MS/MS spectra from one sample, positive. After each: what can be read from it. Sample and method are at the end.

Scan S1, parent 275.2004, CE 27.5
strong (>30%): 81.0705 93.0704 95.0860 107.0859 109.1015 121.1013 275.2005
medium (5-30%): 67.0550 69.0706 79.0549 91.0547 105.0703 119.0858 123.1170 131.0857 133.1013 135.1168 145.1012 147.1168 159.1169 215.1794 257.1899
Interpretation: Composition C18H27O2+; not identified further.
Assigned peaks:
- m/z 275.2005 precursor
- m/z 257.1899 C18H25O+ (H2O lost)
- m/z 215.1794 C16H23+ (C2H4O2 lost)
- m/z 159.1169 C12H15+ (C6H12O2 lost)
- m/z 147.1168 C11H15+ (C7H12O2 lost)
- m/z 145.1012 C11H13+ (C7H14O2 lost)
- m/z 135.1168 C10H15+ (C8H12O2 lost)
- m/z 133.1013 C10H13+ (C8H14O2 lost)
- m/z 131.0857 C10H11+ (C8H16O2 lost)
- m/z 123.1170 C9H15+ (C9H12O2 lost)
- m/z 121.1013 C9H13+ (C9H14O2 lost)
- m/z 119.0858 C9H11+ (C9H16O2 lost)
- m/z 109.1015 C8H13+ (C10H14O2 lost)
- m/z 107.0859 C8H11+ (C10H16O2 lost)
- m/z 105.0703 C8H9+ (C10H18O2 lost)
- m/z 95.0860 C7H11+ (C11H16O2 lost)
- m/z 93.0704 C7H9+ (C11H18O2 lost)
- m/z 91.0547 C7H7+ (C11H20O2 lost)
- m/z 81.0705 C6H9+ (C12H18O2 lost)
- m/z 79.0549 C6H7+ (C12H20O2 lost)
- m/z 69.0706 C5H9+
- m/z 67.0550 C5H7+

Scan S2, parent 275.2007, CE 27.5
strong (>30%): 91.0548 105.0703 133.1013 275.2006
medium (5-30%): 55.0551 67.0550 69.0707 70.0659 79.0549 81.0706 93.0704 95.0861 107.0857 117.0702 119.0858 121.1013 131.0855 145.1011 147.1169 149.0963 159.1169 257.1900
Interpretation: FA 18:4;O, C18H28O3, [M+H-H2O]+ (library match).
Assigned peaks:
- m/z 275.2006 precursor
- m/z 257.1900 C18H25O+ (H2O lost)
- m/z 159.1169 C12H15+ (C6H12O2 lost)
- m/z 149.0963 C10H13O+ (C8H14O lost)
- m/z 147.1169 C11H15+ (C7H12O2 lost)
- m/z 145.1011 C11H13+ (C7H14O2 lost)
- m/z 133.1013 C10H13+ (C8H14O2 lost)
- m/z 131.0855 C10H11+ (C8H16O2 lost)
- m/z 121.1013 C9H13+ (C9H14O2 lost)
- m/z 119.0858 C9H11+ (C9H16O2 lost)
- m/z 117.0702 C9H9+ (C9H18O2 lost)
- m/z 107.0857 C8H11+ (C10H16O2 lost)
- m/z 105.0703 C8H9+ (C10H18O2 lost)
- m/z 95.0861 C7H11+ (C11H16O2 lost)
- m/z 93.0704 C7H9+ (C11H18O2 lost)
- m/z 91.0548 C7H7+ (C11H20O2 lost)
- m/z 81.0706 C6H9+ (C12H18O2 lost)
- m/z 79.0549 C6H7+ (C12H20O2 lost)
- m/z 69.0707 C5H9+
- m/z 67.0550 C5H7+
- m/z 55.0551 C4H7+

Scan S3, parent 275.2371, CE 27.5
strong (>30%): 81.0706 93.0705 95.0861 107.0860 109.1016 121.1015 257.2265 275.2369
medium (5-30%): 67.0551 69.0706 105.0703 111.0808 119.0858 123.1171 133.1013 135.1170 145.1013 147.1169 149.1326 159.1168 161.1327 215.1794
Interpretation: Composition C19H31O+; not identified further.
Assigned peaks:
- m/z 275.2369 precursor
- m/z 257.2265 C19H29+ (H2O lost)
- m/z 215.1794 C16H23+ (C3H8O lost)
- m/z 161.1327 C12H17+ (C7H14O lost)
- m/z 159.1168 C12H15+ (C7H16O lost)
- m/z 149.1326 C11H17+ (C8H14O lost)
- m/z 147.1169 C11H15+ (C8H16O lost)
- m/z 145.1013 C11H13+ (C8H18O lost)
- m/z 135.1170 C10H15+ (C9H16O lost)
- m/z 133.1013 C10H13+ (C9H18O lost)
- m/z 123.1171 C9H15+ (C10H16O lost)
- m/z 121.1015 C9H13+ (C10H18O lost)
- m/z 119.0858 C9H11+ (C10H20O lost)
- m/z 111.0808 C7H11O+ (C12H20 lost)
- m/z 109.1016 C8H13+ (C11H18O lost)
- m/z 107.0860 C8H11+ (C11H20O lost)
- m/z 105.0703 C8H9+ (C11H22O lost)
- m/z 95.0861 C7H11+ (C12H20O lost)
- m/z 93.0705 C7H9+ (C12H22O lost)
- m/z 81.0706 C6H9+ (C13H22O lost)
- m/z 69.0706 C5H9+
- m/z 67.0551 C5H7+

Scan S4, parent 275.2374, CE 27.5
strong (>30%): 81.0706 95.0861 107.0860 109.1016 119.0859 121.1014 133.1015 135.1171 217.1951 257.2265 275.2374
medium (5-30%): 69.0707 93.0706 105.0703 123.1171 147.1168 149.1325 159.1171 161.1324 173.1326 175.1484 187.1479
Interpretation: Composition C19H31O+; not identified further.
Assigned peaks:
- m/z 275.2374 precursor
- m/z 257.2265 C19H29+ (H2O lost)
- m/z 217.1951 C16H25+ (C3H6O lost)
- m/z 187.1479 C14H19+ (C5H12O lost)
- m/z 175.1484 C13H19+ (C6H12O lost)
- m/z 173.1326 C13H17+ (C6H14O lost)
- m/z 161.1324 C12H17+ (C7H14O lost)
- m/z 159.1171 C12H15+ (C7H16O lost)
- m/z 149.1325 C11H17+ (C8H14O lost)
- m/z 147.1168 C11H15+ (C8H16O lost)
- m/z 135.1171 C10H15+ (C9H16O lost)
- m/z 133.1015 C10H13+ (C9H18O lost)
- m/z 123.1171 C9H15+ (C10H16O lost)
- m/z 121.1014 C9H13+ (C10H18O lost)
- m/z 119.0859 C9H11+ (C10H20O lost)
- m/z 109.1016 C8H13+ (C11H18O lost)
- m/z 107.0860 C8H11+ (C11H20O lost)
- m/z 105.0703 C8H9+ (C11H22O lost)
- m/z 95.0861 C7H11+ (C12H20O lost)
- m/z 93.0706 C7H9+ (C12H22O lost)
- m/z 81.0706 C6H9+ (C13H22O lost)
- m/z 69.0707 C5H9+

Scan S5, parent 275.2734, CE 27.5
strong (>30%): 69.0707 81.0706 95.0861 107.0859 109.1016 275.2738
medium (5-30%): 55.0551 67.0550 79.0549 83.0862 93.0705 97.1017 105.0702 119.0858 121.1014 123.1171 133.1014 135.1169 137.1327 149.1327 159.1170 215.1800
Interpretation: Composition C20H35+; not identified further.
Possible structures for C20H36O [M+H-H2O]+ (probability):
- icosa-9,11,14-trien-8-ol, CCCCCC=CCC=CC=CC(O)CCCCCCC (6%)
- 6R,7S-Epoxy-3Z,9Z-eicosadiene, CCC=CCC1OC1CC=CCCCCCCCCCC (4%)
- none of these (90%)
Assigned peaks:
- m/z 275.2738 precursor
- m/z 149.1327 C11H17+ (C9H18 lost)
- m/z 137.1327 C10H17+ (C10H18 lost)
- m/z 135.1169 C10H15+ (C10H20 lost)
- m/z 133.1014 C10H13+ (C10H22 lost)
- m/z 123.1171 C9H15+ (C11H20 lost)
- m/z 121.1014 C9H13+ (C11H22 lost)
- m/z 119.0858 C9H11+ (C11H24 lost)
- m/z 109.1016 C8H13+ (C12H22 lost)
- m/z 107.0859 C8H11+ (C12H24 lost)
- m/z 105.0702 C8H9+ (C12H26 lost)
- m/z 97.1017 C7H13+ (C13H22 lost)
- m/z 95.0861 C7H11+ (C13H24 lost)
- m/z 93.0705 C7H9+ (C13H26 lost)
- m/z 83.0862 C6H11+ (C14H24 lost)
- m/z 81.0706 C6H9+ (C14H26 lost)
- m/z 79.0549 C6H7+ (C14H28 lost)
- m/z 69.0707 C5H9+
- m/z 67.0550 C5H7+
- m/z 55.0551 C4H7+

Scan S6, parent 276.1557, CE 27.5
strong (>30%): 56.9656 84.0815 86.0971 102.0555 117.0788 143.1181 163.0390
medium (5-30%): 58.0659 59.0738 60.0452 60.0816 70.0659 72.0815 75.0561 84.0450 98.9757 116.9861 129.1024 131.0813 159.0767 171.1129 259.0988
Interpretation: Ion C11H22N3O5+, likely [M+H]+ of C11H21N3O5; structure open.
Possible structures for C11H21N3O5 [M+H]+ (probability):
- Gly-Ile-Ser, CCC(C)C(NC(=O)CN)C(=O)NC(CO)C(=O)O (17%)
- none of these (83%)
Assigned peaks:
- m/z 171.1129 C8H15N2O2+ (C3H7NO3 lost)
- m/z 159.0767 C6H11N2O3+ (C5H11NO2 lost)
- m/z 143.1181 C7H15N2O+ (C4H7NO4 lost)
- m/z 131.0813 C5H11N2O2+ (C6H11NO3 lost)
- m/z 129.1024 C6H13N2O+ (C5H9NO4 lost)
- m/z 102.0555 C4H8NO2+ (C7H14N2O3 lost)
- m/z 86.0971 C5H12N+ (C6H10N2O5 lost)
- m/z 84.0815 C5H10N+ (C6H12N2O5 lost)
- m/z 84.0450 C4H6NO+ (C7H16N2O4 lost)
- m/z 75.0561 C2H7N2O+
- m/z 72.0815 C4H10N+
- m/z 70.0659 C4H8N+
- m/z 60.0816 C3H10N+
- m/z 60.0452 C2H6NO+
- m/z 58.0659 C3H8N+

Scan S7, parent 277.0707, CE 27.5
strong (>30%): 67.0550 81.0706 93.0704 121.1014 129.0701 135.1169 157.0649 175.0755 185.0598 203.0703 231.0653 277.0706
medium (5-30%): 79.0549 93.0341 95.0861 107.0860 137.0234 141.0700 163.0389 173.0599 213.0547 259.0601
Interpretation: Ion C14H13O6+, likely [M+H]+ of C14H12O6; structure open.
Assigned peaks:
- m/z 277.0706 precursor
- m/z 259.0601 C14H11O5+ (H2O lost)
- m/z 231.0653 C13H11O4+ (CH2O2 lost)
- m/z 213.0547 C13H9O3+ (CH2O2 + H2O lost)
- m/z 203.0703 C12H11O3+ (C2H2O3 lost)
- m/z 185.0598 C12H9O2+ (C2H4O4 lost)
- m/z 175.0755 C11H11O2+ (C3H2O4 lost)
- m/z 173.0599 C11H9O2+ (C3H4O4 lost)
- m/z 163.0389 C9H7O3+ (C5H6O3 lost)
- m/z 157.0649 C11H9O+ (C3H4O5 lost)
- m/z 141.0700 C11H9+ (C3H4O6 lost)
- m/z 137.0234 C7H5O3+ (C7H8O3 lost)
- m/z 129.0701 C10H9+ (C4H4O6 lost)
- m/z 93.0704 C7H9+ (C7H4O6 lost)
- m/z 93.0341 C6H5O+ (C8H8O5 lost)
- m/z 81.0706 C6H9+ (C8H4O6 lost)
- m/z 79.0549 C6H7+ (C8H6O6 lost)
- m/z 67.0550 C5H7+

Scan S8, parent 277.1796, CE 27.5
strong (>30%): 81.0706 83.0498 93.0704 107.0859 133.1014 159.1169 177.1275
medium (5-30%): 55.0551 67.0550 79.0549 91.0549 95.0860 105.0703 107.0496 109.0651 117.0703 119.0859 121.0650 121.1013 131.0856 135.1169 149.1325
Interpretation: Composition C17H25O3+; not identified further.
Assigned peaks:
- m/z 177.1275 C12H17O+ (C5H8O2 lost)
- m/z 159.1169 C12H15+ (C5H10O3 lost)
- m/z 149.1325 C11H17+ (C6H8O3 lost)
- m/z 135.1169 C10H15+ (C7H10O3 lost)
- m/z 133.1014 C10H13+ (C7H12O3 lost)
- m/z 131.0856 C10H11+ (C7H14O3 lost)
- m/z 121.1013 C9H13+ (C8H12O3 lost)
- m/z 121.0650 C8H9O+ (C9H16O2 lost)
- m/z 119.0859 C9H11+ (C8H14O3 lost)
- m/z 117.0703 C9H9+ (C8H16O3 lost)
- m/z 109.0651 C7H9O+ (C10H16O2 lost)
- m/z 107.0859 C8H11+ (C9H14O3 lost)
- m/z 107.0496 C7H7O+ (C10H18O2 lost)
- m/z 105.0703 C8H9+ (C9H16O3 lost)
- m/z 95.0860 C7H11+ (C10H14O3 lost)
- m/z 93.0704 C7H9+ (C10H16O3 lost)
- m/z 91.0549 C7H7+ (C10H18O3 lost)
- m/z 83.0498 C5H7O+ (C12H18O2 lost)
- m/z 81.0706 C6H9+ (C11H16O3 lost)
- m/z 79.0549 C6H7+ (C11H18O3 lost)
- m/z 67.0550 C5H7+
- m/z 55.0551 C4H7+

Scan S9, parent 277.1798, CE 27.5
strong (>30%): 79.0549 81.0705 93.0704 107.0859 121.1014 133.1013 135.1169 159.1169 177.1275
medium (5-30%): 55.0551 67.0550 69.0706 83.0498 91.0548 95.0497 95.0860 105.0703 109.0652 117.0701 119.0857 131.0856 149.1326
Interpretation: Composition C17H25O3+; not identified further.
Assigned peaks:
- m/z 177.1275 C12H17O+ (C5H8O2 lost)
- m/z 159.1169 C12H15+ (C5H10O3 lost)
- m/z 149.1326 C11H17+ (C6H8O3 lost)
- m/z 135.1169 C10H15+ (C7H10O3 lost)
- m/z 133.1013 C10H13+ (C7H12O3 lost)
- m/z 131.0856 C10H11+ (C7H14O3 lost)
- m/z 121.1014 C9H13+ (C8H12O3 lost)
- m/z 119.0857 C9H11+ (C8H14O3 lost)
- m/z 117.0701 C9H9+ (C8H16O3 lost)
- m/z 109.0652 C7H9O+ (C10H16O2 lost)
- m/z 107.0859 C8H11+ (C9H14O3 lost)
- m/z 105.0703 C8H9+ (C9H16O3 lost)
- m/z 95.0860 C7H11+ (C10H14O3 lost)
- m/z 95.0497 C6H7O+ (C11H18O2 lost)
- m/z 93.0704 C7H9+ (C10H16O3 lost)
- m/z 91.0548 C7H7+ (C10H18O3 lost)
- m/z 83.0498 C5H7O+ (C12H18O2 lost)
- m/z 81.0705 C6H9+ (C11H16O3 lost)
- m/z 79.0549 C6H7+ (C11H18O3 lost)
- m/z 69.0706 C5H9+
- m/z 67.0550 C5H7+
- m/z 55.0551 C4H7+

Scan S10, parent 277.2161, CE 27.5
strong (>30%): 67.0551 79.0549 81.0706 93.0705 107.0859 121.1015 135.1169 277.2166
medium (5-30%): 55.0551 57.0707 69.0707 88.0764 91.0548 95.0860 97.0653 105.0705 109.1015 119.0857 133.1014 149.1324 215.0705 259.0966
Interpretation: Composition C18H29O2+; not identified further. Class: Fatty Acyls.
Assigned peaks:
- m/z 277.2166 precursor
- m/z 149.1324 C11H17+ (C7H12O2 lost)
- m/z 135.1169 C10H15+ (C8H14O2 lost)
- m/z 133.1014 C10H13+ (C8H16O2 lost)
- m/z 121.1015 C9H13+ (C9H16O2 lost)
- m/z 119.0857 C9H11+ (C9H18O2 lost)
- m/z 109.1015 C8H13+ (C10H16O2 lost)
- m/z 107.0859 C8H11+ (C10H18O2 lost)
- m/z 105.0705 C8H9+ (C10H20O2 lost)
- m/z 97.0653 C6H9O+ (C12H20O lost)
- m/z 95.0860 C7H11+ (C11H18O2 lost)
- m/z 93.0705 C7H9+ (C11H20O2 lost)
- m/z 91.0548 C7H7+ (C11H22O2 lost)
- m/z 81.0706 C6H9+ (C12H20O2 lost)
- m/z 79.0549 C6H7+ (C12H22O2 lost)
- m/z 69.0707 C5H9+
- m/z 67.0551 C5H7+
- m/z 57.0707 C4H9+
- m/z 55.0551 C4H7+

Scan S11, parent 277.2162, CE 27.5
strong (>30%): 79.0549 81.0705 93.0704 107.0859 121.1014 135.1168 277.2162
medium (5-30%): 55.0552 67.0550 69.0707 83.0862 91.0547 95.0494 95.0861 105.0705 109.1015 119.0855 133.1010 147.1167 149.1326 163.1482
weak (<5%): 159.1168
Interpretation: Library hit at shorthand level: FA 18:3;O | C18H30O3 | [M+H-H2O]+.
Assigned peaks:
- m/z 277.2162 precursor
- m/z 163.1482 C12H19+ (C6H10O2 lost)
- m/z 159.1168 C12H15+ (C6H14O2 lost)
- m/z 149.1326 C11H17+ (C7H12O2 lost)
- m/z 147.1167 C11H15+ (C7H14O2 lost)
- m/z 135.1168 C10H15+ (C8H14O2 lost)
- m/z 133.1010 C10H13+ (C8H16O2 lost)
- m/z 121.1014 C9H13+ (C9H16O2 lost)
- m/z 119.0855 C9H11+ (C9H18O2 lost)
- m/z 109.1015 C8H13+ (C10H16O2 lost)
- m/z 107.0859 C8H11+ (C10H18O2 lost)
- m/z 105.0705 C8H9+ (C10H20O2 lost)
- m/z 95.0861 C7H11+ (C11H18O2 lost)
- m/z 95.0494 C6H7O+ (C12H22O lost)
- m/z 93.0704 C7H9+ (C11H20O2 lost)
- m/z 91.0547 C7H7+ (C11H22O2 lost)
- m/z 83.0862 C6H11+ (C12H18O2 lost)
- m/z 81.0705 C6H9+ (C12H20O2 lost)
- m/z 79.0549 C6H7+ (C12H22O2 lost)
- m/z 69.0707 C5H9+
- m/z 67.0550 C5H7+
- m/z 55.0552 C4H7+

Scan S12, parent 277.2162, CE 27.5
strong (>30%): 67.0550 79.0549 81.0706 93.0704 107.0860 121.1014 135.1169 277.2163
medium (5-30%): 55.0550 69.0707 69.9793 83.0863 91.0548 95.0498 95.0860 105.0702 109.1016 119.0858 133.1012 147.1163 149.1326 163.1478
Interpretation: Composition C18H29O2+; not identified further.
Assigned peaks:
- m/z 277.2163 precursor
- m/z 163.1478 C12H19+ (C6H10O2 lost)
- m/z 149.1326 C11H17+ (C7H12O2 lost)
- m/z 147.1163 C11H15+ (C7H14O2 lost)
- m/z 135.1169 C10H15+ (C8H14O2 lost)
- m/z 133.1012 C10H13+ (C8H16O2 lost)
- m/z 121.1014 C9H13+ (C9H16O2 lost)
- m/z 119.0858 C9H11+ (C9H18O2 lost)
- m/z 109.1016 C8H13+ (C10H16O2 lost)
- m/z 107.0860 C8H11+ (C10H18O2 lost)
- m/z 105.0702 C8H9+ (C10H20O2 lost)
- m/z 95.0860 C7H11+ (C11H18O2 lost)
- m/z 95.0498 C6H7O+ (C12H22O lost)
- m/z 93.0704 C7H9+ (C11H20O2 lost)
- m/z 91.0548 C7H7+ (C11H22O2 lost)
- m/z 83.0863 C6H11+ (C12H18O2 lost)
- m/z 81.0706 C6H9+ (C12H20O2 lost)
- m/z 79.0549 C6H7+ (C12H22O2 lost)
- m/z 69.0707 C5H9+
- m/z 67.0550 C5H7+
- m/z 55.0550 C4H7+

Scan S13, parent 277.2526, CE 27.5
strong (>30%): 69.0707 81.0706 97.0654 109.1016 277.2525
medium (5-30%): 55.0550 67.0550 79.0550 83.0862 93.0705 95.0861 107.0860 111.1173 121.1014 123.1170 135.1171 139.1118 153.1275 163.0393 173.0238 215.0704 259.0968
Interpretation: Composition C19H33O+; not identified further.
Assigned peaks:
- m/z 277.2525 precursor
- m/z 153.1275 C10H17O+ (C9H16 lost)
- m/z 139.1118 C9H15O+ (C10H18 lost)
- m/z 135.1171 C10H15+ (C9H18O lost)
- m/z 123.1170 C9H15+ (C10H18O lost)
- m/z 121.1014 C9H13+ (C10H20O lost)
- m/z 111.1173 C8H15+ (C11H18O lost)
- m/z 109.1016 C8H13+ (C11H20O lost)
- m/z 107.0860 C8H11+ (C11H22O lost)
- m/z 97.0654 C6H9O+ (C13H24 lost)
- m/z 95.0861 C7H11+ (C12H22O lost)
- m/z 93.0705 C7H9+ (C12H24O lost)
- m/z 83.0862 C6H11+ (C13H22O lost)
- m/z 81.0706 C6H9+ (C13H24O lost)
- m/z 79.0550 C6H7+ (C13H26O lost)
- m/z 69.0707 C5H9+
- m/z 67.0550 C5H7+
- m/z 55.0550 C4H7+

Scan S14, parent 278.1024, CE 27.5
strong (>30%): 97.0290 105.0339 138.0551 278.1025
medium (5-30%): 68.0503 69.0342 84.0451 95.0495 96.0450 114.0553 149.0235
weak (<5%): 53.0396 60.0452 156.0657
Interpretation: Composition C14H16NO5+; not identified further.
Assigned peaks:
- m/z 278.1025 precursor
- m/z 149.0235 C8H5O3+ (C6H11NO2 lost)
- m/z 138.0551 C7H8NO2+ (C7H8O3 lost)
- m/z 114.0553 C5H8NO2+ (C9H8O3 lost)
- m/z 105.0339 C7H5O+ (C7H11NO4 lost)
- m/z 97.0290 C5H5O2+ (C9H11NO3 lost)
- m/z 96.0450 C5H6NO+ (C9H10O4 lost)
- m/z 95.0495 C6H7O+ (C8H9NO4 lost)
- m/z 84.0451 C4H6NO+ (C10H10O4 lost)
- m/z 69.0342 C4H5O+
- m/z 68.0503 C4H6N+
- m/z 53.0396 C4H5+

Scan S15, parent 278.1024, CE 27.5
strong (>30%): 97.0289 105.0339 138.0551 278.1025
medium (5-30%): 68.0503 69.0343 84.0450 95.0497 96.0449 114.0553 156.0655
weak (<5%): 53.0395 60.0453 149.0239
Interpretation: Composition C14H16NO5+; not identified further.
Assigned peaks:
- m/z 278.1025 precursor
- m/z 156.0655 C7H10NO3+ (C7H6O2 lost)
- m/z 149.0239 C8H5O3+ (C6H11NO2 lost)
- m/z 138.0551 C7H8NO2+ (C7H8O3 lost)
- m/z 114.0553 C5H8NO2+ (C9H8O3 lost)
- m/z 105.0339 C7H5O+ (C7H11NO4 lost)
- m/z 97.0289 C5H5O2+ (C9H11NO3 lost)
- m/z 96.0449 C5H6NO+ (C9H10O4 lost)
- m/z 95.0497 C6H7O+ (C8H9NO4 lost)
- m/z 84.0450 C4H6NO+ (C10H10O4 lost)
- m/z 69.0343 C4H5O+
- m/z 68.0503 C4H6N+

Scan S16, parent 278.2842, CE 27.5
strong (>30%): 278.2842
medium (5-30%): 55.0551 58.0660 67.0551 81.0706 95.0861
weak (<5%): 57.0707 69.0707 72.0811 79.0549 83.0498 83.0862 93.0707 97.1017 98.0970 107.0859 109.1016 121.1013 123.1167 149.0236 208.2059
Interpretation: Ion C19H36N+, likely [M+H]+ of C19H35N; structure open.
Assigned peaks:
- m/z 278.2842 precursor
- m/z 208.2059 C14H26N+ (C5H10 lost)
- m/z 123.1167 C9H15+ (C10H21N lost)
- m/z 121.1013 C9H13+ (C10H23N lost)
- m/z 109.1016 C8H13+ (C11H23N lost)
- m/z 107.0859 C8H11+ (C11H25N lost)
- m/z 98.0970 C6H12N+ (C13H24 lost)
- m/z 97.1017 C7H13+ (C12H23N lost)
- m/z 95.0861 C7H11+ (C12H25N lost)
- m/z 93.0707 C7H9+ (C12H27N lost)
- m/z 83.0862 C6H11+ (C13H25N lost)
- m/z 81.0706 C6H9+ (C13H27N lost)
- m/z 79.0549 C6H7+ (C13H29N lost)
- m/z 69.0707 C5H9+
- m/z 67.0551 C5H7+
- m/z 58.0660 C3H8N+
- m/z 57.0707 C4H9+
- m/z 55.0551 C4H7+

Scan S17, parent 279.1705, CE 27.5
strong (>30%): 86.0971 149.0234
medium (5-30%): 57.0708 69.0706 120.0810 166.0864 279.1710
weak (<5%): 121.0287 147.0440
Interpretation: Ion C15H23N2O3+, likely [M+H]+ of C15H22N2O3; structure open.
Possible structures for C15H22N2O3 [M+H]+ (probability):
- H-Ile-Phe, CCC(C)C(N)C(=O)NC(Cc1ccccc1)C(=O)O (17%)
- H-Leu-Phe-OH, CC(C)CC(N)C(=O)NC(Cc1ccccc1)C(=O)O (6%)
- none of these (77%)
Assigned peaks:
- m/z 279.1710 precursor
- m/z 166.0864 C9H12NO2+ (C6H11NO lost)
- m/z 149.0234 C8H5O3+ (C7H18N2 lost)
- m/z 147.0440 C9H7O2+ (C6H16N2O lost)
- m/z 120.0810 C8H10N+ (C7H13NO3 lost)
- m/z 86.0971 C5H12N+ (C10H11NO3 lost)
- m/z 69.0706 C5H9+
- m/z 57.0708 C4H9+

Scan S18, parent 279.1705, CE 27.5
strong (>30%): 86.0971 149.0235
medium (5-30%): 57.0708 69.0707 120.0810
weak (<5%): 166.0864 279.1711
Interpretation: Ion C15H23N2O3+, likely [M+H]+ of C15H22N2O3; structure open.
Possible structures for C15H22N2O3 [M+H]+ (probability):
- H-Ile-Phe, CCC(C)C(N)C(=O)NC(Cc1ccccc1)C(=O)O (17%)
- H-Leu-Phe-OH, CC(C)CC(N)C(=O)NC(Cc1ccccc1)C(=O)O (6%)
- none of these (77%)
Assigned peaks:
- m/z 279.1711 precursor
- m/z 166.0864 C9H12NO2+ (C6H11NO lost)
- m/z 149.0235 C8H5O3+ (C7H18N2 lost)
- m/z 120.0810 C8H10N+ (C7H13NO3 lost)
- m/z 86.0971 C5H12N+ (C10H11NO3 lost)
- m/z 69.0707 C5H9+
- m/z 57.0708 C4H9+

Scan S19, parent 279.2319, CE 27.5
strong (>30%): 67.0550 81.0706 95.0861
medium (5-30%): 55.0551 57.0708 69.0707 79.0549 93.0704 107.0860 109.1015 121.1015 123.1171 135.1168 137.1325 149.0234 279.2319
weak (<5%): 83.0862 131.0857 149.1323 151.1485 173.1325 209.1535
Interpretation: Composition C18H31O2+; not identified further.
Assigned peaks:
- m/z 279.2319 precursor
- m/z 149.1323 C11H17+ (C7H14O2 lost)
- m/z 137.1325 C10H17+ (C8H14O2 lost)
- m/z 135.1168 C10H15+ (C8H16O2 lost)
- m/z 131.0857 C10H11+ (C8H20O2 lost)
- m/z 123.1171 C9H15+ (C9H16O2 lost)
- m/z 121.1015 C9H13+ (C9H18O2 lost)
- m/z 109.1015 C8H13+ (C10H18O2 lost)
- m/z 107.0860 C8H11+ (C10H20O2 lost)
- m/z 95.0861 C7H11+ (C11H20O2 lost)
- m/z 93.0704 C7H9+ (C11H22O2 lost)
- m/z 83.0862 C6H11+ (C12H20O2 lost)
- m/z 81.0706 C6H9+ (C12H22O2 lost)
- m/z 79.0549 C6H7+
- m/z 69.0707 C5H9+
- m/z 67.0550 C5H7+
- m/z 57.0708 C4H9+
- m/z 55.0551 C4H7+

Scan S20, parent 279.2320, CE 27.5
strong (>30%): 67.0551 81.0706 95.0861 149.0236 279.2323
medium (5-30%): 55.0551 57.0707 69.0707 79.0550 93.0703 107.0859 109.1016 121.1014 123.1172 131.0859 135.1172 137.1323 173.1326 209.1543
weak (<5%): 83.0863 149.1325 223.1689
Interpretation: Composition C18H31O2+; not identified further. Class: Fatty Acyls.
Assigned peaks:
- m/z 279.2323 precursor
- m/z 223.1689 C14H23O2+ (C4H8 lost)
- m/z 209.1543 C13H21O2+ (C5H10 lost)
- m/z 149.1325 C11H17+ (C7H14O2 lost)
- m/z 137.1323 C10H17+ (C8H14O2 lost)
- m/z 135.1172 C10H15+ (C8H16O2 lost)
- m/z 131.0859 C10H11+ (C8H20O2 lost)
- m/z 123.1172 C9H15+ (C9H16O2 lost)
- m/z 121.1014 C9H13+ (C9H18O2 lost)
- m/z 109.1016 C8H13+ (C10H18O2 lost)
- m/z 107.0859 C8H11+ (C10H20O2 lost)
- m/z 95.0861 C7H11+ (C11H20O2 lost)
- m/z 93.0703 C7H9+ (C11H22O2 lost)
- m/z 83.0863 C6H11+ (C12H20O2 lost)
- m/z 81.0706 C6H9+ (C12H22O2 lost)
- m/z 79.0550 C6H7+
- m/z 69.0707 C5H9+
- m/z 67.0551 C5H7+
- m/z 57.0707 C4H9+
- m/z 55.0551 C4H7+

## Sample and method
Source given for the study: Solidago canadensis
MS platform: Q Exactive
Data set: Reference metabolome of Solidago canadensis, several tissues, redundant spectra removed
